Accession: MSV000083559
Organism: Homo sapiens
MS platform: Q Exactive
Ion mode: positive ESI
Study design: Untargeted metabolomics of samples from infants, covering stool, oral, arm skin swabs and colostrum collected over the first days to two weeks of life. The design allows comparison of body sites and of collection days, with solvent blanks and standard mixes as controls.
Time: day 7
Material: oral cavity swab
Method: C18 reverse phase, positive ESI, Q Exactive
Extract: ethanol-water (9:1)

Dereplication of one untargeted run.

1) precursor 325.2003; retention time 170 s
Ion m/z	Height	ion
93.070	49	C7H9+
95.086	52	C7H11+
99.044	100	C5H7O2+
107.085	52	C8H11+
109.065	62	C7H9O+
121.065	56	C8H9O+
123.080	65
125.096	45
127.075	45	C7H11O2+
137.096	63	C9H13O+
165.091	50	C10H13O2+
289.179	73	C18H25O3+
307.190	56	C18H27O4+
325.199	95	precursor
Result: The ion is C18H29O5+. (p = 1.00)

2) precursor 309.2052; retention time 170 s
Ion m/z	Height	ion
83.049	100	C5H7O+
85.065	32	C5H9O+
95.086	35	C7H11+
99.044	63	C5H7O2+
107.086	39	C8H11+
109.065	33	C7H9O+
123.080	47
125.096	42
149.096	35	C10H13O+
153.091	39	C9H13O2+
163.112	38	C11H15O+
205.122	32	C13H17O2+
291.195	57	C18H27O3+
309.204	36	precursor
Result: The ion is C18H29O4+. (p = 0.99)

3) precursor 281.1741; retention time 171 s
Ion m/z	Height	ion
59.050	51	C3H7O+
81.070	45	C6H9+
95.086	50	C7H11+
107.085	51	C8H11+
109.065	42	C7H9O+
121.101	52
123.080	44
127.112	60	C8H15O+
137.096	59	C9H13O+
147.044	55	C9H7O2+
205.086	47
245.154	63	C16H21O2+
263.164	93	C16H23O3+
281.173	100	precursor
Result: The ion is C16H25O4+. (p = 1.00)

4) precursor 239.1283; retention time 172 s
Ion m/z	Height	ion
59.050	4
91.054	1
95.049	2
105.034	100	C7H5O+
106.037	8
163.075	88	C10H11O2+
164.079	11
Result: Likely formula C13H18O4 ([M+H]+, ion C13H19O4+). Likely class: Benzene and substituted derivatives. (p = 0.97)

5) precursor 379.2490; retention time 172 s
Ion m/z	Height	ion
81.070	31	C6H9+
93.070	37	C7H9+
95.086	59	C7H11+
99.044	50	C5H7O2+
107.086	53	C8H11+
109.065	51	C7H9O+
121.101	28
123.080	37
125.096	100
127.075	31	C7H11O2+
127.112	28	C8H15O+
133.101	30	C10H13+
135.080	38	C9H11O+
149.096	38	C10H13O+
Result: The ion is C22H35O5+. (p = 0.93)

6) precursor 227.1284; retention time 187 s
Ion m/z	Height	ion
71.050	70	C4H7O+
99.044	100	C5H7O2+
107.086	31	C8H11+
109.101	55	C8H13+
123.081	89
125.096	40
133.101	46	C10H13+
149.133	29	C11H17+
151.112	65	C10H15O+
153.091	33	C9H13O2+
173.133	32
191.143	44
209.154	98
227.128	71	precursor
Result: The ion is C12H19O4+. May be an in-source fragment. (p = 0.98)

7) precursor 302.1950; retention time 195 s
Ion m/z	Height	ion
55.055	16	C4H7+
81.070	16	C6H9+
95.086	26	C7H11+
97.065	79	C6H9O+
97.101	52	C7H13+
101.060	39	C5H9O2+
123.080	19
125.096	27
129.055	38	C6H9O3+
141.091	100	C8H13O2+
142.094	14
207.138	38	C13H19O2+
225.149	92	C13H21O3+
285.169	19	C15H25O5+
Result: Likely formula C15H24O5 ([M+NH4]+, ion C15H28NO5+). (p = 0.97)

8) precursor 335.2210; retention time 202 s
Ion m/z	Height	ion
57.070	6	C4H9+
81.070	8	C6H9+
85.065	10	C5H9O+
93.070	6	C7H9+
95.086	7	C7H11+
97.101	5	C7H13+
99.081	9	C6H11O+
107.086	9	C8H11+
111.081	5	C7H11O+
125.096	16
189.112	9	C9H17O4+
301.201	8
317.210	6	C18H30NaO3+
335.220	100	precursor
Result: The ion is C18H32NaO4+. (p = 0.91)
